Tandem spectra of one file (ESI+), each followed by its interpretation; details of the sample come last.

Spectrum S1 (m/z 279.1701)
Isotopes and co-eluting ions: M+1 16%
>15%: 86.0964 [C5H12N+]	120.0807 [C8H10N+]. <15%: 103.0542 [C8H7+].
Annotation: [M+H]+ of C15H22N2O3: H-Ile-Phe, CCC(C)C(N)C(=O)NC(Cc1ccccc1)C(=O)O, or an isomer much like it. Likely class: Carboxylic acids and derivatives. Retention time: 3.4 min. CE 50.
Candidates for C15H22N2O3 [M+H]+, with the chance of each: H-Phe-Leu-OH, CC(C)CC(NC(=O)C(N)Cc1ccccc1)C(=O)O (13%) | H-Ile-Phe, CCC(C)C(N)C(=O)NC(Cc1ccccc1)C(=O)O (4%) | Phenylalanylisoleucine, CCC(C)C(NC(=O)C(N)Cc1ccccc1)C(=O)O (4%) | not listed (79%)

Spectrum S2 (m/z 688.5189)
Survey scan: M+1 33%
>15%: 85.1012 [C6H13+]	89.0596 [C4H9O2+]	133.0857 [C6H13O3+]. <15%: 87.0307	87.0442 [C4H7O2+]	117.0909 [C6H13O2+]	124.8514	174.1973	235.1356	316.7133.
Annotation: C34H74NO12+; most likely C34H70O12 as [M+NH4]+. No structure assigned. Likely class: Organooxygen compounds. Retention time: 0.7 min. CE 50.
Candidates for C34H70O12 [M+NH4]+, with the chance of each: CCCCCCCCCCCCOCCOCCOCCOCCOCCOCCOCCOCCOCCOCCOCCO (46%) | CCCCCCCCCCOCC(C)OCC(C)OCCOCCOCCOCCOCCOCCOCCOCCOCCO (in silico) (6%) | not listed (48%)

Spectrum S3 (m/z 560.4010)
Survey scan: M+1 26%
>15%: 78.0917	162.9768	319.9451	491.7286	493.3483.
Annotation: Unassigned. Retention time: 1.2 min. CE 50.

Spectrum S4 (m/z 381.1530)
>15%: 86.0963 [C5H12N+]	110.0711 [C5H8N3+]	111.0751	156.0762 [C6H10N3O2+]	164.0150.
Annotation: C15H26KN4O5+; most likely C15H26N4O5 as [M+K]+. No structure assigned. Likely class: Polypeptides. This ion alone may not settle the call. Retention time: 6.5 min. CE 50.

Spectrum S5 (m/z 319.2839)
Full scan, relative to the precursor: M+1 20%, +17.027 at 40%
>15%: 57.0699 [C4H9+]	67.0540 [C5H7+]	71.0853 [C5H11+]	81.0698 [C6H9+]	89.0598	95.0856 [C7H11+]	109.1015 [C8H13+]	174.1283	235.1443	236.2227.
Annotation: C18H39O4+; most likely C18H38O4 as [M+H]+. No structure assigned. Retention time: 0.8 min. CE 50.

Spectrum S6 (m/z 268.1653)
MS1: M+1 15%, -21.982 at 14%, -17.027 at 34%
>15%: 123.0916 [C7H11N2+]. <15%: 57.0697 [C4H9+]	70.0650 [C4H8N+]	82.0653 [C5H8N+]	83.0730	110.0715 [C5H8N3+]	136.0629.
Annotation: C13H22N3O3+; most likely C13H21N3O3 as [M+H]+. No structure assigned. Retention time: 1.6 min. CE 50.

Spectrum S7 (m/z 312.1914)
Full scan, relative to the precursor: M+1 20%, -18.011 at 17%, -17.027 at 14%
>15%: 82.0650 [C5H8N+]	127.0866 [C6H11N2O+]	139.0868 [C7H11N2O+]	195.1490 [C11H19N2O+]. <15%: 54.0338 [C3H4N+]	55.0541 [C4H7+]	69.0699 [C5H9+]	70.0651 [C4H8N+]	86.0961 [C5H12N+]	128.0709 [C6H10NO2+]	139.1234 [C8H15N2+]	153.1017 [C8H13N2O+]	167.1544 [C10H19N2+]	177.1392 [C11H17N2+].
Annotation: Tentative composition C15H26N3O4+. Retention time: 1.5 min. CE 50.

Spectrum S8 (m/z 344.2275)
>15%: 86.0963. <15%: 69.0698 [C5H9+]	72.0807	199.1804.
Annotation: Composition C14H34NO8+; not identified further. This ion alone may not settle the call. Retention time: 1.5 min. CE 50.

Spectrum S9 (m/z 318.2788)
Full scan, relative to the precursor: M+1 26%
>15%: 58.0651 [C3H8N+]	91.0542 [C7H7+]	183.1743 [C12H23O+]	226.2166 [C14H28NO+ loss of C7H8]	318.2792 [C21H36NO+ precursor]. <15%: 57.0698 [C4H9+].
Annotation: Composition C21H36NO+; not identified further. Likely class: Benzene and substituted derivatives. Retention time: 0.8 min. CE 50.

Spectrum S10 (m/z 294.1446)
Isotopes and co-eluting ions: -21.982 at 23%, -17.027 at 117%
>15%: 84.0447 [C4H6NO+]	120.0808 [C8H10N+]	130.0499 [C5H8NO3+]	147.0764 [C5H11N2O3+]. <15%: 267.7769.
Annotation: C14H20N3O4+; most likely C14H19N3O4 as [M+H]+. No structure assigned. Likely class: Carboxylic acids and derivatives. Retention time: 8.1 min. CE 50.
Candidates for C14H19N3O4 [M+H]+, with the chance of each: Phe-Gln, NC(=O)CCC(NC(=O)C(N)Cc1ccccc1)C(=O)O (35%) | not listed (65%)

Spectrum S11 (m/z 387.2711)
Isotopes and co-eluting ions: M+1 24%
>15%: 70.0652 [C4H8N+]	72.0808 [C4H10N+]	86.0960 [C5H12N+]	89.9772	175.1191 [C6H15N4O2+]	201.7961.
Annotation: C17H35N6O4+; most likely C17H34N6O4 as [M+H]+. No structure assigned. Retention time: 8.0 min. CE 50.

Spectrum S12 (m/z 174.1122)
>15%: 84.0806 [C5H10N+ loss of C3H6O3]	93.0699 [C7H9+ loss of CH7NO3]	128.1068 [C7H14NO+ loss of CH2O2]	174.1124 [C8H16NO3+ precursor]. <15%: 55.0543 [C4H7+]	67.0544 [C5H7+]	168.1984.
Annotation: C8H16NO3+; most likely C8H15NO3 as [M+H]+. No structure assigned. Retention time: 6.3 min. CE 50.
Candidates for C8H15NO3 [M+H]+, with the chance of each: 2-amino-8-oxooctanoic acid, NC(CCCCCC=O)C(=O)O (7%) | O=C(O)C(O)CC1CCCCN1 (in silico) (5%) | not listed (88%)

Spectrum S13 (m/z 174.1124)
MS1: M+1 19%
>15%: 84.0807 [C5H10N+ loss of C3H6O3]	128.1073 [C7H14NO+ loss of CH2O2]	174.1124 [C8H16NO3+ precursor]. <15%: 44.0494 [C2H6N+]	80.0544	86.0353	93.0702 [C7H9+ loss of CH7NO3]	111.0804 [C7H11O+ loss of CH5NO2].
Annotation: C8H16NO3+; most likely C8H15NO3 as [M+H]+. No structure assigned. Retention time: 7.2 min. CE 50.
Candidates for C8H15NO3 [M+H]+, with the chance of each: 2-amino-8-oxooctanoic acid, NC(CCCCCC=O)C(=O)O (7%) | O=C(O)C(O)CC1CCCCN1 (in silico) (5%) | not listed (88%)

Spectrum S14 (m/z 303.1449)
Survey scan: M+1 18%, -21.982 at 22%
>15%: 70.0650 [C4H8N+]	110.0609 [C6H8NO+]	110.0711 [C5H8N3+]. <15%: 82.0651 [C5H8N+]	83.0601 [C4H7N2+]	84.0808 [C5H10N+]	86.0967 [C5H12N+]	93.0449 [C5H5N2+].
Annotation: C15H19N4O3+; most likely C15H18N4O3 as [M+H]+. No structure assigned. Likely class: Carboxylic acids and derivatives. Retention time: 8.2 min. CE 50.
Candidates for C15H18N4O3 [M+H]+, with the chance of each: Histidinyl-Phenylalanine, NC(Cc1cnc[nH]1)C(=O)NC(Cc1ccccc1)C(=O)O (11%) | not listed (89%)

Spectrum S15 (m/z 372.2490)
>15%: 56.0494 [C3H6N+]	70.0650 [C4H8N+]	72.0808 [C4H10N+]	84.0445 [C4H6NO+]	84.0807 [C5H10N+]	86.0962 [C5H12N+]	89.0599	98.0964 [C6H12N+]	128.1073 [C7H14NO+]	132.0807 [C9H10N+]	174.9005	283.2637.
Annotation: Composition C18H34N3O5+; not identified further. This ion alone may not settle the call. Retention time: 0.9 min. CE 50.

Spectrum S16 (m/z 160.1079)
>15%: 55.0541 [C4H7+]	56.0494 [C3H6N+]	60.0558	83.0489 [C5H7O+ loss of CH7N3O]	100.0753 [C5H10NO+ loss of CH4N2O]	101.0598 [C5H9O2+ loss of CH5N3]	118.0860 [C5H12NO2+ loss of CH2N2]	160.1076 [C6H14N3O2+ precursor]. <15%: 69.0780.
Annotation: C6H14N3O2+; most likely C6H13N3O2 as [M+H]+. No structure assigned. Retention time: 5.1 min. CE 50.
Candidates for C6H13N3O2 [M+H]+, with the chance of each: delta-guanidinovaleric acid, N=C(N)NCCCCC(=O)O (31%) | not listed (69%)

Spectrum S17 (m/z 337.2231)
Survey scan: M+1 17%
>15%: 69.0698 [C5H9+]	70.0647 [C4H8N+]	72.0807 [C4H10N+]	73.0839	86.0966 [C5H12N+]	95.0604 [C5H7N2+]	98.0967 [C6H12N+]	107.0603 [C6H7N2+]	110.0716 [C5H8N3+]	120.0809 [C8H10N+]	121.0843	151.1232 [C9H15N2+]	154.1587 [C10H20N+]	156.0770 [C6H10N3O2+]	161.1074 [C10H13N2+]	178.1339 [C10H16N3+]	180.1496 [C10H18N3+]	189.1024 [C11H13N2O+].
Annotation: Tentative composition C17H29N4O3+. Retention time: 2.4 min. CE 50.

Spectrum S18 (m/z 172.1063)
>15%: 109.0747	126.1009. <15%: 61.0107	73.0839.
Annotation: No confident match or formula. Retention time: 5.0 min. CE 50.

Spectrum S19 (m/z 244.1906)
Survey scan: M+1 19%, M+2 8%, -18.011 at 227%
>15%: 55.0541 [C4H7+]	57.0699 [C4H9+]	69.0699 [C5H9+]	70.0651 [C4H8N+]	81.0691 [C6H9+]	83.0853 [C6H11+]	98.0607 [C5H8NO+]	98.0972 [C6H12N+]	144.8811.
Annotation: Composition C13H26NO3+; not identified further. Retention time: 0.8 min. CE 50.

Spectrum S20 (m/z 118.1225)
>15%: 59.0491 [C3H7O+ loss of C3H9N]	60.0807 [C3H10N+ loss of C3H6O]	72.0807 [C4H10N+ loss of C2H6O]	118.1225 [C6H16NO+ precursor]. <15%: 55.0542 [C4H7+ loss of C2H9NO]	70.0649 [C4H8N+ loss of C2H8O].
Annotation: Composition C6H16NO+; not identified further. Likely class: Organonitrogen compounds. Retention time: 2.5 min. CE 50.

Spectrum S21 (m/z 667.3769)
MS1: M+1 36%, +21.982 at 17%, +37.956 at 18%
>15%: 86.0963 [C5H12N+]	127.0864 [C6H11N2O+]	155.0817 [C7H11N2O2+]	169.1350	183.1488 [C10H19N2O+]	197.1286 [C10H17N2O2+]	226.1180 [C10H16N3O3+]	254.1492 [C12H20N3O3+]	272.1612	311.2096	329.1805 [C13H29O9+]. <15%: 72.0807 [C4H10N+]	167.0490 [C12H7O+]	245.8299.
Annotation: Composition C30H51N8O9+; not identified further. Likely class: Polypeptides. Retention time: 6.1 min. CE 50.

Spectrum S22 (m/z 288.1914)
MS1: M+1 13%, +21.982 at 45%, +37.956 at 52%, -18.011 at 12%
>15%: 70.0652 [C4H8N+]	71.0490 [C4H7O+]	72.0808 [C4H10N+]	86.0964 [C5H12N+]	98.0601 [C5H8NO+]	129.1023 [C6H13N2O+]	143.1180 [C7H15N2O+]	153.0658 [C7H9N2O2+]	163.0867	181.0974	229.1004. <15%: 55.0542 [C4H7+]	111.0549 [C5H7N2O+]	125.0704 [C6H9N2O+]	153.1031.
Annotation: C13H26N3O4+; most likely C13H25N3O4 as [M+H]+. No structure assigned. Retention time: 4.9 min. CE 50.
Candidates for C13H25N3O4 [M+H]+, with the chance of each: Gly-Val-Ile, CCC(C)C(NC(=O)C(NC(=O)CN)C(C)C)C(=O)O (8%) | Gly-Ile-Val, CCC(C)C(NC(=O)CN)C(=O)NC(C(=O)O)C(C)C (4%) | not listed (88%)

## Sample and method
Species: Escherichia coli
MS platform: Thermo Orbitrap Exploris 240
Dose: 4x MIC
Strain: clinical isolate
Time: 4 h
Material: culture supernatant
Study: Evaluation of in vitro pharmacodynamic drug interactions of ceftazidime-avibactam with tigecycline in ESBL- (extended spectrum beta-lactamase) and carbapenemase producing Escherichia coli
